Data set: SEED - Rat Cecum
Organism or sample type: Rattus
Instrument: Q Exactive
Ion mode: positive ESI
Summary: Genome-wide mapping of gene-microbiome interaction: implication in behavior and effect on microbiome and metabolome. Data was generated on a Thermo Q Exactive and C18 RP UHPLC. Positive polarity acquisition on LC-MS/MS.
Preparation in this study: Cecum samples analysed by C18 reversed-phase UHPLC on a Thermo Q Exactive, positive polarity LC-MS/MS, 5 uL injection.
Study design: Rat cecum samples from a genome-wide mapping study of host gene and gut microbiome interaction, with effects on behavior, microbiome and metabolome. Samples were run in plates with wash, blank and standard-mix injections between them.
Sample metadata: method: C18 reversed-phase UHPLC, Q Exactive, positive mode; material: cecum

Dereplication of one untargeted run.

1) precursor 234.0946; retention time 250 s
219.0712 ... 999 "C12H13NOS+•"
234.0943 ... 656 "C13H16NOS+ (precursor)"
186.0906 ... 107 "C12H12NO+ loss of CH4S"
220.0738 ... 59
188.0706 ... 38
95.9666 ... 28
169.1025 ... 26
96.0557 ... 26
ID: Tentative composition C13H16NOS+.

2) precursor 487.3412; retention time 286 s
487.3441 ... 999 "C30H47O5+ (precursor)"
119.0856 ... 312 "C9H11+"
189.1634 ... 295 "C14H21+"
175.1486 ... 246 "C13H19+"
95.0854 ... 152 "C7H11+"
233.1535 ... 97 "C15H21O2+"
109.1017 ... 77 "C8H13+"
441.3399 ... 75
217.1588 ... 75 "C15H21O+"
145.1003 ... 75 "C11H13+"
ID: Ion formula C30H47O5+; adduct and structure open. Likely class: Prenol lipids.

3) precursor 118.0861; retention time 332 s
118.0861 ... 999 "C5H12NO2+ (precursor)"
59.0734 ... 103
58.0655 ... 75 "C3H8N+ loss of C2H4O2"
91.0542 ... 70
76.9332 ... 22
79.0543 ... 9
ID: Ion formula C5H12NO2+; adduct and structure open. Likely class: Carboxylic acids and derivatives.

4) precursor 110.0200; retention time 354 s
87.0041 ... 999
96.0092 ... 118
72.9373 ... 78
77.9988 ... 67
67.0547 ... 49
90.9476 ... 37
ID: Unknown.

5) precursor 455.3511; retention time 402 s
95.0855 ... 999 "C7H11+"
109.1017 ... 252 "C8H13+"
135.1163 ... 193 "C10H15+"
93.0698 ... 185 "C7H9+"
147.1171 ... 173 "C11H15+"
131.1463 ... 168
65.0928 ... 151
66.9630 ... 137
65.0968 ... 135
ID: Ion formula C30H47O3+; adduct and structure open.

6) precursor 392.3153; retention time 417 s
107.0490 ... 999 "C7H7O+"
168.1018 ... 649 "C9H14NO2+"
133.0647 ... 222 "C9H9O+"
392.3129 ... 151 "C24H42NO3+ (precursor)"
374.3057 ... 77 "C24H40NO2+ loss of H2O"
150.0915 ... 42 "C9H12NO+"
108.0526 ... 26
151.0749 ... 25
57.0704 ... 22
343.3157 ... 21
ID: Ion C24H42NO3+, likely [M+H]+ of C24H41NO3; structure open. Likely class: Benzene and substituted derivatives.
Possible structures for C24H41NO3 [M+H]+ (probability): CCCCCCCCCCCCCCC(=O)NC(CO)Cc1ccc(O)cc1 (in silico): 16%; not listed: 84%

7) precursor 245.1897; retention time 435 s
245.1899 ... 999 "C17H25O+ (precursor)"
227.1788 ... 612 "C17H23+ loss of H2O"
149.1321 ... 571 "C11H17+ loss of C6H8O"
97.0647 ... 400 "C6H9O+"
93.0699 ... 374 "C7H9+"
95.0852 ... 121 "C7H11+"
187.1484 ... 115 "C14H19+ loss of C3H6O"
171.1169 ... 102 "C13H15+ loss of C4H10O"
133.1014 ... 73 "C10H13+"
174.2269 ... 64
ID: Ion formula C17H25O+; adduct and structure open.

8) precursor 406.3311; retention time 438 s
107.0490 ... 999 "C7H7O+"
168.1018 ... 719 "C9H14NO2+"
133.0648 ... 172 "C9H9O+"
406.3276 ... 119 "C25H44NO3+ (precursor)"
150.0918 ... 40
71.0859 ... 38
214.8997 ... 37
385.4163 ... 37
ID: Ion C25H44NO3+, likely [M+H]+ of C25H43NO3; structure open. Likely class: Benzene and substituted derivatives.
Possible structures for C25H43NO3 [M+H]+ (probability): CCCCCCCCCCCCCCCC(=O)NC(CO)Cc1ccc(O)cc1 (in silico): 17%; not listed: 83%
